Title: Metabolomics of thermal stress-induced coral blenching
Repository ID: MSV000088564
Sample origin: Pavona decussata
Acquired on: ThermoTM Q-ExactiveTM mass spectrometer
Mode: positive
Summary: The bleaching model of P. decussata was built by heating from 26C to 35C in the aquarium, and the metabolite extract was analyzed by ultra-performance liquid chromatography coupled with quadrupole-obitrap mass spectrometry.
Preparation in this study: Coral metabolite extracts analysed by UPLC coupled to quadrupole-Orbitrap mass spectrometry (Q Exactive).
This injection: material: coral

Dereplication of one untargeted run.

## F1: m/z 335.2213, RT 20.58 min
Minor [<15%]:
173.133 [C13H17+]; 123.081 [C8H11O+]; 111.044 [C6H7O2+]; 107.049 [C7H7O+]
Intermediate [15-50%]:
151.148 [C11H19+]; 93.070 [C7H9+]; 95.086 [C7H11+]; 79.055 [C6H7+]; 317.212 [C20H29O3+]; 299.201 [C20H27O2+]; 161.132 [C12H17+]; 189.127; 71.086 [C5H11+]; 91.055 [C7H7+]; 95.049 [C6H7O+]; 271.206 [C19H27O+]; 165.128 [C11H17O+]; 109.065 [C7H9O+]; 121.065 [C8H9O+]; 99.081 [C6H11O+]; 105.070 [C8H9+]; 111.081 [C7H11O+]; 233.153 [C15H21O2+]; 151.076 [C9H11O2+]; 107.086 [C8H11+]; 119.086 [C9H11+]; 97.065 [C6H9O+]; 121.101 [C9H13+]; 335.221 [C20H31O4+ (precursor)]; 289.216 [C19H29O2+]
Dominant [>50%]:
139.075 [C8H11O2+]; 179.143 [C12H19O+]; 137.060 [C8H9O2+]; 67.055 [C5H7+]; 149.132 [C11H17+]; 81.070 [C6H9+]
ID: Composition C20H31O4+; not identified further.

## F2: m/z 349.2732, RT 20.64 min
Minor [<15%]:
191.143 [C13H19O+]; 349.271 [C22H37O3+ (precursor)]; 175.148; 133.101; 119.086; 189.164; 135.081; 161.133; 203.179; 69.070; 304.271; 179.143; 121.101; 95.086; 135.117; 67.024; 107.086; 109.101; 275.273; 275.199; 93.070; 81.070; 83.086; 177.128; 67.027; 123.117
Intermediate [15-50%]:
303.268 [C21H35O+]; 332.266
Dominant [>50%]:
331.263 [C22H35O2+]
ID: Composition C22H37O3+; not identified further.

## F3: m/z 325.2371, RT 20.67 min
Minor [<15%]:
99.081 [C6H11O+]; 234.194; 137.133 [C10H17+]; 119.086 [C9H11+]; 216.183; 103.039 [C4H7O3+]; 57.071 [C4H9+]; 91.055 [C7H7+]; 69.070 [C5H9+]; 163.112 [C11H15O+]; 71.050 [C4H7O+]; 251.200; 161.133 [C12H17+]
Intermediate [15-50%]:
121.101 [C9H13+]; 81.070 [C6H9+]; 95.086 [C7H11+]; 93.070 [C7H9+]; 67.055 [C5H7+]; 205.195 [C15H25+]; 107.086 [C8H11+]; 109.101 [C8H13+]; 325.238 [C19H33O4+ (precursor)]; 123.117 [C9H15+]; 307.228 [C19H31O3+]; 85.065 [C5H9O+]; 159.117 [C12H15+]; 147.117 [C11H15+]; 133.101 [C10H13+]; 79.055 [C6H7+]; 173.132 [C13H17+]; 131.086 [C10H11+]; 145.101 [C11H13+]
Dominant [>50%]:
233.190 [C16H25O+]; 215.180 [C16H23+]; 135.117 [C10H15+]; 149.133 [C11H17+]
ID: Composition C19H33O4+; not identified further.

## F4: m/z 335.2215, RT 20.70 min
Minor [<15%]:
289.214; 271.205; 107.049 [C7H7O+]; 95.049 [C6H7O+]; 157.086 [C8H13O3+]; 167.070 [C9H11O3+]; 107.086 [C8H11+]; 335.221 [C20H31O4+ (precursor)]; 147.117 [C11H15+]; 215.143 [C15H19O+]; 83.086 [C6H11+]; 97.065 [C6H9O+]
Intermediate [15-50%]:
151.148 [C11H19+]; 95.086 [C7H11+]; 137.060 [C8H9O2+]; 67.055 [C5H7+]; 149.133 [C11H17+]; 93.070 [C7H9+]; 317.211 [C20H29O3+]; 299.201 [C20H27O2+]; 79.055 [C6H7+]; 189.128 [C13H17O+]; 161.132 [C12H17+]; 109.065 [C7H9O+]; 111.081 [C7H11O+]; 151.075 [C9H11O2+]; 99.081 [C6H11O+]; 121.065 [C8H9O+]; 71.086 [C5H11+]; 215.107; 91.054 [C7H7+]; 233.154 [C15H21O2+]; 123.081 [C8H11O+]
Dominant [>50%]:
139.075 [C8H11O2+]; 179.143 [C12H19O+]; 81.070 [C6H9+]
ID: Composition C20H31O4+; not identified further.

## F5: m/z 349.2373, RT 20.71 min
Minor [<15%]:
91.055 [C7H7+]; 109.101 [C8H13+]; 258.193; 275.200 [C18H27O2+]; 147.117 [C11H15+]; 117.070 [C9H9+]; 171.117 [C13H15+]; 332.266; 197.133; 303.268; 183.117 [C14H15+]; 169.101 [C13H13+]
Intermediate [15-50%]:
229.195 [C17H25+]; 173.133 [C13H17+]; 119.086 [C9H11+]; 133.101 [C10H13+]; 161.133 [C12H17+]; 121.101 [C9H13+]; 135.117 [C10H15+]; 213.164 [C16H21+]; 159.117 [C12H15+]; 81.070 [C6H9+]; 175.148 [C13H19+]; 95.086 [C7H11+]; 93.070 [C7H9+]; 67.055 [C5H7+]; 79.055 [C6H7+]; 145.101 [C11H13+]; 131.085 [C10H11+]; 105.070 [C8H9+]; 107.086 [C8H11+]
Dominant [>50%]:
257.190 [C18H25O+]; 215.179 [C16H23+]; 331.263; 349.236 [C21H33O4+ (precursor)]; 239.179 [C18H23+]
ID: Composition C21H33O4+; not identified further.

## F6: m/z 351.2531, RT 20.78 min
Minor [<15%]:
109.102 [C8H13+]; 163.148 [C12H19+]; 67.055 [C5H7+]; 149.132 [C11H17+]; 277.216 [C18H29O2+]; 173.133 [C13H17+]; 260.209; 79.055 [C6H7+]; 159.117 [C12H15+]; 107.086 [C8H11+]; 171.117 [C13H15+]; 131.086 [C10H11+]; 91.055 [C7H7+]; 231.210 [C17H27+]; 199.148; 185.132 [C14H17+]; 117.070 [C9H9+]; 145.101 [C11H13+]; 99.081 [C6H11O+]; 242.199; 163.112 [C11H15O+]
Intermediate [15-50%]:
161.133 [C12H17+]; 175.148 [C13H19+]; 121.101 [C9H13+]; 95.086 [C7H11+]; 147.117 [C11H15+]; 81.070 [C6H9+]; 135.117 [C10H15+]; 119.086 [C9H11+]; 333.243 [C21H33O3+]; 105.070 [C8H9+]; 133.101 [C10H13+]; 93.070 [C7H9+]
Dominant [>50%]:
351.253 [C21H35O4+ (precursor)]; 259.206 [C18H27O+]; 241.195 [C18H25+]
ID: Composition C21H35O4+; not identified further.

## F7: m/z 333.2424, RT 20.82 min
Minor [<15%]:
159.117 [C12H15+]; 69.070 [C5H9+]; 57.071 [C4H9+]; 57.034 [C3H5O+]; 173.133 [C13H17+]; 147.117 [C11H15+]; 171.116; 135.117 [C10H15+]; 259.205 [C18H27O+]; 104.968; 109.101 [C8H13+]; 145.101 [C11H13+]; 117.070 [C9H9+]; 149.133 [C11H17+]; 177.127 [C12H17O+]; 131.086 [C10H11+]; 83.086 [C6H11+]; 55.055 [C4H7+]; 157.102 [C12H13+]
Intermediate [15-50%]:
105.070 [C8H9+]; 241.195 [C18H25+]; 67.055 [C5H7+]; 81.070 [C6H9+]; 95.086 [C7H11+]; 93.070 [C7H9+]; 91.055 [C7H7+]; 119.086 [C9H11+]; 175.148 [C13H19+]; 121.102 [C9H13+]; 79.055 [C6H7+]; 133.101 [C10H13+]; 107.086 [C8H11+]; 161.133 [C12H17+]; 122.979; 129.055 [C6H9O3+]
Dominant [>50%]:
333.244 [C21H33O3+ (precursor)]
ID: Composition C21H33O3+; not identified further.

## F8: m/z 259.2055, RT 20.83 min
Minor [<15%]:
171.117 [C13H15+]; 159.117 [C12H15+]; 147.117 [C11H15+]; 173.132 [C13H17+]; 133.101 [C10H13+]; 119.086 [C9H11+]; 242.199; 185.132 [C14H17+]; 131.085 [C10H11+]; 199.148 [C15H19+]; 145.101 [C11H13+]; 91.055 [C7H7+]; 117.070 [C9H9+]; 81.070 [C6H9+]; 231.211 [C17H27+]; 121.101 [C9H13+]; 95.086 [C7H11+]; 157.101 [C12H13+]; 215.180 [C16H23+]; 109.101 [C8H13+]; 85.065 [C5H9O+]; 143.085 [C11H11+]; 135.117 [C10H15+]; 213.164 [C16H21+]; 67.055 [C5H7+]; 79.055 [C6H7+]; 107.086 [C8H11+]; 69.070 [C5H9+]; 162.136; 97.065 [C6H9O+]; 176.151
Intermediate [15-50%]:
241.195 [C18H25+]; 175.148 [C13H19+]; 105.070 [C8H9+]; 161.132 [C12H17+]
Dominant [>50%]:
259.205 [C18H27O+ (precursor)]
ID: Composition C18H27O+; not identified further. Likely class: Fatty Acyls.

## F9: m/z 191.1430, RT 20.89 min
Minor [<15%]:
121.065 [C8H9O+]; 137.012; 123.117 [C9H15+]; 102.971; 167.963; 163.978; 177.956; 81.034 [C5H5O+]; 109.065 [C7H9O+]; 149.952; 97.102 [C7H13+]; 123.081 [C8H11O+]; 69.070 [C5H9+]
Intermediate [15-50%]:
79.055 [C6H7+]; 91.055 [C7H7+]; 135.081 [C9H11O+]; 181.039; 93.070 [C7H9+]; 191.143 [C13H19O+ (precursor)]; 57.034 [C3H5O+]; 84.960; 131.086 [C10H11+]; 105.963; 107.049 [C7H7O+]; 57.070 [C4H9+]; 107.086 [C8H11+]; 119.002; 105.070 [C8H9+]; 66.933; 121.101 [C9H13+]
Dominant [>50%]:
67.055 [C5H7+]; 163.028; 95.086 [C7H11+]; 55.055 [C4H7+]; 117.070 [C9H9+]; 81.070 [C6H9+]
ID: Composition C13H19O+; not identified further.

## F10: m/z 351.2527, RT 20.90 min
Minor [<15%]:
333.242 [C21H33O3+]; 85.065 [C5H9O+]; 249.185 [C16H25O2+]; 259.205 [C18H27O+]; 57.070 [C4H9+]; 161.133 [C12H17+]; 241.196 [C18H25+]; 175.148 [C13H19+]; 95.086 [C7H11+]; 81.070 [C6H9+]; 121.101 [C9H13+]; 135.117 [C10H15+]; 107.086 [C8H11+]; 334.246; 93.070 [C7H9+]; 149.133 [C11H17+]; 67.055 [C5H7+]; 105.070 [C8H9+]; 109.101 [C8H13+]; 216.184; 173.132 [C13H17+]; 163.148 [C12H19+]; 133.101 [C10H13+]; 119.086 [C9H11+]; 147.117 [C11H15+]; 109.065 [C7H9O+]; 69.070 [C5H9+]; 159.117 [C12H15+]; 258.193; 137.060 [C8H9O2+]; 139.112 [C9H15O+]; 277.216 [C18H29O2+]; 323.258 [C20H35O3+]; 91.055 [C7H7+]; 131.085 [C10H11+]
Dominant [>50%]:
351.253 [C21H35O4+ (precursor)]
ID: Composition C21H35O4+; not identified further.

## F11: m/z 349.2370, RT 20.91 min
Minor [<15%]:
183.117 [C14H15+]; 109.102 [C8H13+]; 331.226 [C21H31O3+]; 258.193; 91.055 [C7H7+]; 129.055 [C6H9O3+]; 117.070 [C9H9+]; 163.148 [C12H19+]; 216.184; 79.055 [C6H7+]; 169.101 [C13H13+]
Intermediate [15-50%]:
229.195 [C17H25+]; 275.201 [C18H27O2+]; 173.132 [C13H17+]; 95.086 [C7H11+]; 135.117 [C10H15+]; 133.101 [C10H13+]; 159.117 [C12H15+]; 64.986; 121.101 [C9H13+]; 213.164 [C16H21+]; 131.086 [C10H11+]; 145.101 [C11H13+]; 81.070 [C6H9+]; 161.133 [C12H17+]; 93.070 [C7H9+]; 175.148 [C13H19+]; 105.070 [C8H9+]; 147.117 [C11H15+]; 119.086 [C9H11+]; 107.086 [C8H11+]; 67.055 [C5H7+]
Dominant [>50%]:
215.180 [C16H23+]; 257.190 [C18H25O+]; 349.237 [C21H33O4+ (precursor)]; 239.179 [C18H23+]
ID: Composition C21H33O4+; not identified further.

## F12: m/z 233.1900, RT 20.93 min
Minor [<15%]:
121.101 [C9H13+]; 93.070 [C7H9+]; 147.117 [C11H15+]; 81.070 [C6H9+]; 107.086 [C8H11+]; 173.132 [C13H17+]; 133.101 [C10H13+]; 159.117 [C12H15+]; 131.086 [C10H11+]; 145.101 [C11H13+]; 85.065 [C5H9O+]; 79.055 [C6H7+]; 95.086 [C7H11+]; 67.055 [C5H7+]; 119.086 [C9H11+]; 216.183; 57.071 [C4H9+]; 205.195 [C15H25+]; 149.097 [C10H13O+]; 91.055 [C7H7+]; 123.117 [C9H15+]; 99.081 [C6H11O+]; 187.148 [C14H19+]; 71.050 [C4H7O+]; 189.164 [C14H21+]; 105.070 [C8H9+]; 161.132 [C12H17+]; 151.112 [C10H15O+]; 117.070 [C9H9+]; 150.136; 71.086 [C5H11+]; 97.065 [C6H9O+]
Intermediate [15-50%]:
215.180 [C16H23+]; 149.133 [C11H17+]; 135.117 [C10H15+]
Dominant [>50%]:
233.190 [C16H25O+ (precursor)]
ID: Composition C16H25O+; not identified further.

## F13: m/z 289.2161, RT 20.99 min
Minor [<15%]:
121.101 [C9H13+]; 81.070 [C6H9+]; 67.055 [C5H7+]; 69.070 [C5H9+]; 133.101 [C10H13+]; 215.180 [C16H23+]; 171.117 [C13H15+]; 56.965; 104.107; 88.076; 109.102 [C8H13+]; 106.086; 59.074; 95.086 [C7H11+]; 197.132; 117.070 [C9H9+]; 93.070 [C7H9+]; 258.193; 169.101; 175.149 [C13H19+]; 173.097 [C12H13O+]; 145.101 [C11H13+]; 174.136; 121.887; 83.086 [C6H11+]
Intermediate [15-50%]:
173.132 [C13H17+]; 239.179 [C18H23+]; 91.055 [C7H7+]; 257.191 [C18H25O+]; 183.117; 105.070 [C8H9+]; 119.086 [C9H11+]; 131.086 [C10H11+]; 159.117 [C12H15+]; 147.117 [C11H15+]
Dominant [>50%]:
289.216 [C19H29O2+ (precursor)]
ID: Composition C19H29O2+; not identified further.

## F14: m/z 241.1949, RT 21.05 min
Minor [<15%]:
185.133 [C14H17+]; 159.117 [C12H15+]; 199.148 [C15H19+]; 157.101 [C12H13+]; 131.086 [C10H11+]; 173.132 [C13H17+]; 145.101 [C11H13+]; 117.070 [C9H9+]; 213.164 [C16H21+]; 129.070 [C10H9+]; 121.101 [C9H13+]; 143.086 [C11H11+]; 147.117 [C11H15+]; 81.070 [C6H9+]; 69.071 [C5H9+]; 133.101 [C10H13+]; 109.101 [C8H13+]; 172.120; 95.086 [C7H11+]; 149.096; 93.070 [C7H9+]; 119.086 [C9H11+]; 161.132 [C12H17+]; 187.148 [C14H19+]; 160.120; 111.117 [C8H15+]; 71.086 [C5H11+]; 107.086 [C8H11+]; 67.055 [C5H7+]; 57.070 [C4H9+]; 83.086 [C6H11+]; 123.117 [C9H15+]; 85.102 [C6H13+]; 146.106
Intermediate [15-50%]:
171.117 [C13H15+]
Dominant [>50%]:
241.195 [C18H25+ (precursor)]
ID: Composition C18H25+; not identified further.

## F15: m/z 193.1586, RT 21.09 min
Minor [<15%]:
57.070 [C4H9+]; 83.049 [C5H7O+]; 57.034 [C3H5O+]; 97.102 [C7H13+]; 147.117 [C11H15+]; 83.086 [C6H11+]; 107.086 [C8H11+]; 121.101 [C9H13+]; 123.117 [C9H15+]; 81.034 [C5H5O+]; 137.096 [C9H13O+]; 84.960; 71.086 [C5H11+]; 132.979; 71.050 [C4H7O+]; 135.044; 149.133 [C11H17+]; 97.065 [C6H9O+]; 85.102 [C6H13+]
Intermediate [15-50%]:
79.055 [C6H7+]; 119.086 [C9H11+]; 105.070 [C8H9+]; 175.149 [C13H19+]; 93.070 [C7H9+]; 133.101 [C10H13+]; 109.102 [C8H13+]; 55.055 [C4H7+]; 123.081 [C8H11O+]; 69.070 [C5H9+]; 95.050 [C6H7O+]
Dominant [>50%]:
193.159 [C13H21O+ (precursor)]; 109.065 [C7H9O+]; 67.055 [C5H7+]; 81.070 [C6H9+]; 91.055 [C7H7+]; 95.086 [C7H11+]
ID: Composition C13H21O+; not identified further.

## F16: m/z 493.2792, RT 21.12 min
Intermediate [15-50%]:
127.039 [C6H7O3+]; 95.086 [C7H11+]; 131.086 [C10H11+]; 107.086 [C8H11+]; 161.132 [C12H17+]; 73.029 [C3H5O2+]; 121.101 [C9H13+]; 331.227 [C21H31O3+]; 117.070 [C9H9+]; 103.039 [C4H7O3+]; 69.034 [C4H5O+]; 81.034 [C5H5O+]; 57.034 [C3H5O+]; 145.101 [C11H13+]; 129.055 [C6H9O3+]; 159.117 [C12H15+]; 109.102 [C8H13+]; 64.939; 173.133 [C13H17+]; 147.117 [C11H15+]; 64.943; 155.070 [C8H11O3+]; 145.049 [C6H9O4+]
Dominant [>50%]:
85.029 [C4H5O2+]; 91.039 [C3H7O3+]; 91.055 [C7H7+]; 61.029 [C2H5O2+]; 119.086 [C9H11+]; 97.029 [C5H5O2+]; 79.055 [C6H7+]; 93.070 [C7H9+]; 105.070 [C8H9+]; 81.070 [C6H9+]; 493.279 [C27H41O8+ (precursor)]; 133.101 [C10H13+]; 67.055 [C5H7+]
ID: Composition C27H41O8+; not identified further.

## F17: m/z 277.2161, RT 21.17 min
Minor [<15%]:
95.086 [C7H11+]; 161.132 [C12H17+]; 175.112 [C12H15O+]; 175.148 [C13H19+]; 259.205 [C18H27O+]; 67.055 [C5H7+]; 163.148 [C12H19+]; 217.195 [C16H25+]; 69.070 [C5H9+]; 79.055 [C6H7+]; 91.055 [C7H7+]; 149.133 [C11H17+]; 241.195 [C18H25+]; 161.096 [C11H13O+]; 157.102; 189.127 [C13H17O+]; 171.117; 135.117 [C10H15+]; 156.036; 131.086 [C10H11+]; 57.071 [C4H9+]; 109.101 [C8H13+]; 221.154 [C14H21O2+]; 177.164 [C13H21+]; 179.107 [C11H15O2+]
Intermediate [15-50%]:
93.070 [C7H9+]; 105.070 [C8H9+]; 133.101 [C10H13+]; 81.070 [C6H9+]; 147.117 [C11H15+]; 119.086 [C9H11+]; 207.138 [C13H19O2+]; 107.086 [C8H11+]; 193.122 [C12H17O2+]; 121.101 [C9H13+]
Dominant [>50%]:
277.216 [C18H29O2+ (precursor)]
ID: Composition C18H29O2+; not identified further.

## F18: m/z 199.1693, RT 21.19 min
Minor [<15%]:
55.055 [C4H7+]; 65.010; 71.050 [C4H7O+]; 112.120; 83.086; 65.006; 70.074; 57.070; 199.169 [C12H23O2+ (precursor)]; 84.960; 106.066; 187.009
Dominant [>50%]:
111.117 [C8H15+]; 69.070 [C5H9+]
ID: Composition C12H23O2+; not identified further.
